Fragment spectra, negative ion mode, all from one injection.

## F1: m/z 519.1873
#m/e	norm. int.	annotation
73.0295	48	C3H5O2-
117.0195	387	C4H5O4-
202.0788	60
329.1760	272	C20H25O4-
373.1656	47	C21H25O6-
473.1819	1000	C25H29O9-
519.1876	52	C26H31O11- (precursor)
Best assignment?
Ion formula C26H31O11-; adduct and structure open. Estimated probability 0.99.

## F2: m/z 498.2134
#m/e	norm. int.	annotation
123.0088	663
202.0788	141
220.0615	242	C11H10NO4-
341.0897	155	C18H15NO6-•
343.0695	502	C17H13NO7-•
410.1611	213	C23H24NO6-
412.1401	1000	C22H22NO7-
429.1430	265	C22H23NO8-•
498.2137	725	C27H32NO8- (precursor)
What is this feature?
Tentative composition C27H32NO8-. Estimated probability 0.53.
Chance of each structure for C27H33NO8 [M-H]-: COC(=O)C1C(=O)C2=C(CC1C)NC(C)=C(C(=O)OC1CCCC1)C2c1cc(OC)c(O)c(OC)c1: 16%; none of these: 84%

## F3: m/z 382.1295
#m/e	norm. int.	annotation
137.0245	144	C7H5O3-
147.0326	44
175.0276	1000	C9H5NO3-•
202.0788	50
313.0594	302	C16H11NO6-•
382.1301	43	C21H20NO6- (precursor)
What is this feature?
C21H20NO6-; most likely C21H21NO6 as [M-H]-. No structure assigned. Estimated probability 0.73.

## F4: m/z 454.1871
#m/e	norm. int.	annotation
123.0090	110
175.0275	1000	C9H5NO3-•
176.0351	236	C9H6NO3-
202.0788	174
244.0980	79	C14H14NO3-
255.0534	74
297.0641	168	C16H11NO5-•
299.0437	395	C15H9NO6-•
309.0646	99
366.1346	189	C21H20NO5-
367.1039	34
368.1138	739	C20H18NO6-
385.1166	608	C20H19NO7-•
454.1875	657	C25H28NO7- (precursor)
What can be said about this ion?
Tentative composition C25H28NO7-. Estimated probability 0.80.

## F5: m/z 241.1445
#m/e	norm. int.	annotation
71.0138	62	C3H3O2-
124.0166	8
167.1439	8	C11H19O-
169.1233	185	C10H17O2-
183.1388	13	C11H19O2-
195.1389	12	C12H19O2-
202.0788	15
223.1337	31	C13H19O3-
241.1446	1000	C13H21O4- (precursor)
Which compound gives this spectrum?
Ion formula C13H21O4-; adduct and structure open. Estimated probability 1.00.

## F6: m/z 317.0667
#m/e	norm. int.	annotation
123.0454	69	C7H7O2-
149.0246	89	C8H5O3-
167.0352	1000	C8H7O4-
202.0788	42
317.0659	62	C16H13O7- (precursor)
Which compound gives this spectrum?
Ion formula C16H13O7-; adduct and structure open. Likely class: Depsides and depsidones. Estimated probability 1.00.

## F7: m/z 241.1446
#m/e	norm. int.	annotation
71.0139	48	C3H3O2-
169.1235	165	C10H17O2-
202.0788	82
223.1343	23	C13H19O3-
241.1447	1000	C13H21O4- (precursor)
Which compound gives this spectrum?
Ion formula C13H21O4-; adduct and structure open. Estimated probability 1.00.

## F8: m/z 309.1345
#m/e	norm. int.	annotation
203.1438	63	C14H19O-
247.1337	424	C15H19O3-
265.1443	1000	C15H21O4-
291.1234	93	C16H19O5-
309.1341	480	C16H21O6- (precursor)
Best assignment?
C16H21O6-; most likely C16H22O6 as [M-H]-. No structure assigned. Estimated probability 0.99.
Chance of each structure for C16H22O6 [M-H]-: 2-[3,5-bis(carboxymethyl)-1-adamantyl]acetic acid, O=C(O)CC12CC3CC(CC(=O)O)(C1)CC(CC(=O)O)(C3)C2: 8%; 2-[2,2-bis(carboxymethyl)-1-adamantyl]acetic acid, O=C(O)CC12CC3CC(CC(C3)C1(CC(=O)O)CC(=O)O)C2: 4%; 5-[4-(4-carboxybutyl)-2,5-dihydroxyphenyl]pentanoic acid, O=C(O)CCCCc1cc(O)c(CCCCC(=O)O)cc1O: 4%; O=C(O)CCCCCCCCc1cc(O)cc(O)c1C(=O)O (in silico): 4%; none of these: 80%

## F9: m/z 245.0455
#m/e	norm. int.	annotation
202.0788	41
217.0508	70	C12H9O4-
245.0460	1000	C13H9O5- (precursor)
Annotation?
C13H9O5-; most likely C13H10O5 as [M-H]-. No structure assigned. Estimated probability 1.00.
Chance of each structure for C13H10O5 [M-H]-: 7-acetyl-4,8-dihydroxy-6-methylnaphthalene-1,2-dione, CC(=O)c1c(C)cc2c(c1O)C(=O)C(=O)C=C2O: 12%; Citromycin, Cc1cc(=O)c2c(o1)-c1cc(O)c(O)cc1OC2: 4%; none of these: 84%

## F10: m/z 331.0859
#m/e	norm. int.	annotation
202.0788	48
233.1183	967	C14H17O3-
251.1287	163	C14H19O4-
259.0607	36
313.0751	889	C14H17O6S-
331.0855	1000	C14H19O7S- (precursor)
What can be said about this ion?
Tentative composition C14H19O7S-. Estimated probability 0.78.
Chance of each structure for C14H20O7S [M-H]-: O=C(O)CCCCCCc1cccc(OS(=O)(=O)O)c1CO (in silico): 10%; none of these: 90%

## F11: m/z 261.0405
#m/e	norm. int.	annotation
158.0374	466	C10H6O2-•
173.0609	946	C11H9O2-
217.0508	1000	C12H9O4-
261.0411	798	C13H9O6- (precursor)
What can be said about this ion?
C13H9O6-; most likely C13H10O6 as [M-H]-. No structure assigned. Estimated probability 0.99.
Chance of each structure for C13H10O6 [M-H]-: 2-(4-methoxyphenyl)furan-3,4-dicarboxylic acid, COc1ccc(-c2occ(C(=O)O)c2C(=O)O)cc1: 48%; COc1cc(O)c2c(=O)oc(C=CC(=O)O)cc2c1: 16%; none of these: 36%

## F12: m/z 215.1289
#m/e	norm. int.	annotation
153.1286	158	C10H17O-
197.1184	318	C11H17O3-
202.0788	82
215.1289	1000	C11H19O4- (precursor)
Which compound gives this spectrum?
C11H19O4-; most likely C11H20O4 as [M-H]-. No structure assigned. Estimated probability 0.97.
Chance of each structure for C11H20O4 [M-H]-: Undecanedioic acid, O=C(O)CCCCCCCCCC(=O)O: 16%; none of these: 84%

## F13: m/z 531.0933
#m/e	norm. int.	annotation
59.0110	48
88.9880	87	C2HO4-
139.0401	59	C7H7O3-
202.0788	69
245.0455	92	C13H9O5-
321.0777	52	C19H13O5-
349.0722	100	C20H13O6-
393.0616	51	C21H13O8-
459.1085	52	C26H19O8-
487.1034	802	C27H19O9-
488.1078	48
531.0934	1000	C28H19O11- (precursor)
Best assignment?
C28H19O11-; most likely C28H20O11 as [M-H]-. No structure assigned. Estimated probability 0.94.

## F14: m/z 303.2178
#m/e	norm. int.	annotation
199.1705	22	C12H23O2-
202.0788	66
227.2013	22	C14H27O2-
257.2122	89	C15H29O3-
303.2177	1000	C16H31O5- (precursor)
Identity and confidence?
Ion formula C16H31O5-; adduct and structure open. Estimated probability 0.99.

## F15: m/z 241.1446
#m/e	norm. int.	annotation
71.0139	70	C3H3O2-
169.1233	203	C10H17O2-
223.1338	30	C13H19O3-
241.1447	1000	C13H21O4- (precursor)
What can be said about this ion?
Ion formula C13H21O4-; adduct and structure open. Estimated probability 0.99.

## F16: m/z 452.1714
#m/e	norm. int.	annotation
175.0276	897	C9H5NO3-•
176.0351	170	C9H6NO3-
192.0302	287	C9H6NO4-
279.0536	382	C16H9NO4-•
306.0410	295
365.0904	1000	C20H15NO6-•
383.1012	379	C20H17NO7-•
Best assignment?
Tentative composition C25H26NO7-. Estimated probability 0.51.

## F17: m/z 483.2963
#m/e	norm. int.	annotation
169.1233	64	C10H17O2-
202.0788	48
241.1446	1000	C13H21O4-
What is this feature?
Ion formula C26H43O8-; adduct and structure open. Estimated probability 0.99.

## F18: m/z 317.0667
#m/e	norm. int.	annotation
123.0452	79	C7H7O2-
149.0244	99	C8H5O3-
167.0350	1000	C8H7O4-
317.0667	59	C16H13O7- (precursor)
Which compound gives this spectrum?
Ion formula C16H13O7-; adduct and structure open. Estimated probability 1.00.

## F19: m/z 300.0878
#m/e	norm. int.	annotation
202.0788	59
258.0772	784	C14H12NO4-
269.0455	42	C15H9O5-
300.0880	1000	C16H14NO5- (precursor)
Annotation?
C16H14NO5-; most likely C16H15NO5 as [M-H]-. No structure assigned. Estimated probability 0.82.

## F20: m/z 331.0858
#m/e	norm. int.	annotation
202.0788	29
233.1186	911	C14H17O3-
251.1291	194	C14H19O4-
313.0756	828	C14H17O6S-
331.0861	1000	C14H19O7S- (precursor)
What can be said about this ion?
Tentative composition C14H19O7S-. Estimated probability 0.78.
Chance of each structure for C14H20O7S [M-H]-: O=C(O)CCCCCCc1cccc(OS(=O)(=O)O)c1CO (in silico): 10%; none of these: 90%

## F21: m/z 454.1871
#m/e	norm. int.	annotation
123.0088	157
147.0329	30
175.0275	1000	C9H5NO3-•
176.0352	253	C9H6NO3-
202.0788	130
254.0458	59	C14H8NO4-
255.0539	68
297.0641	68
299.0435	185	C15H9NO6-•
309.0652	40
368.1138	201	C20H18NO6-
385.1163	187	C20H19NO7-•
454.1855	43	C25H28NO7- (precursor)
Identity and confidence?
C25H28NO7-; most likely C25H29NO7 as [M-H]-. No structure assigned. Estimated probability 0.74.

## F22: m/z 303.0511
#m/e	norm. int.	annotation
175.0400	52	C10H7O3-
187.0765	86	C12H11O2-
202.0788	22
227.0351	64	C13H7O4-
231.0663	139	C13H11O4-
259.0613	182	C14H11O5-
275.0562	81	C14H11O6-
303.0511	1000	C15H11O7- (precursor)
Which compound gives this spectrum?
C15H11O7-; most likely C15H12O7 as [M-H]-. No structure assigned. Estimated probability 0.98.

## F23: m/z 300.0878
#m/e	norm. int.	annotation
202.0788	24
258.0774	767	C14H12NO4-
300.0882	1000	C16H14NO5- (precursor)
Best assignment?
C16H14NO5-; most likely C16H15NO5 as [M-H]-. No structure assigned. Estimated probability 0.98.

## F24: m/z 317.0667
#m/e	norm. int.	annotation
123.0451	65	C7H7O2-
149.0243	88	C8H5O3-
167.0349	1000	C8H7O4-
317.0659	46	C16H13O7- (precursor)
What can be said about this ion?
Ion formula C16H13O7-; adduct and structure open. Estimated probability 1.00.

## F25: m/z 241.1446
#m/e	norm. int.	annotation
71.0138	49	C3H3O2-
169.1232	162	C10H17O2-
202.0788	73
203.0819	13
223.1340	24	C13H19O3-
241.1444	1000	C13H21O4- (precursor)
Which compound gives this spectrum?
Ion formula C13H21O4-; adduct and structure open. Estimated probability 1.00.

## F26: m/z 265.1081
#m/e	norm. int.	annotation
178.0273	81
196.0380	1000	C9H8O5-•
202.0788	84
221.1186	409	C13H17O3-
265.1085	469	C14H17O5- (precursor)
Annotation?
C14H17O5-; most likely C14H18O5 as [M-H]-. No structure assigned. Estimated probability 0.98.

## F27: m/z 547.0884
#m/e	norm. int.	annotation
273.0408	1000	C14H9O6-
What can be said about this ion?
Ion formula C28H19O12-; adduct and structure open. Estimated probability 0.97.

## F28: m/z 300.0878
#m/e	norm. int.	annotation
108.0455	115	C6H6NO-
123.0452	89	C7H7O2-
136.0404	50	C7H6NO2-
202.0788	83
243.0539	46
258.0772	1000	C14H12NO4-
300.0879	462	C16H14NO5- (precursor)
What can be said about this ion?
C16H14NO5-; most likely C16H15NO5 as [M-H]-. No structure assigned. Likely class: Benzene and substituted derivatives. Estimated probability 0.98.

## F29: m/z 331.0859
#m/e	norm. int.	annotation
88.9880	100	C2HO4-
202.0788	203
233.1181	812	C14H17O3-
251.1287	177	C14H19O4-
313.0750	836	C14H17O6S-
331.0856	1000	C14H19O7S- (precursor)
Identity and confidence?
Tentative composition C14H19O7S-. Estimated probability 0.78.
Chance of each structure for C14H20O7S [M-H]-: O=C(O)CCCCCCc1cccc(OS(=O)(=O)O)c1CO (in silico): 10%; none of these: 90%

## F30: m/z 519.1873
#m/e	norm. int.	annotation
73.0296	54	C3H5O2-
117.0195	388	C4H5O4-
202.0788	32
329.1762	267	C20H25O4-
373.1656	47	C21H25O6-
473.1822	1000	C25H29O9-
474.1853	51
519.1867	65	C26H31O11- (precursor)
What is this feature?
Ion formula C26H31O11-; adduct and structure open. Estimated probability 0.99.
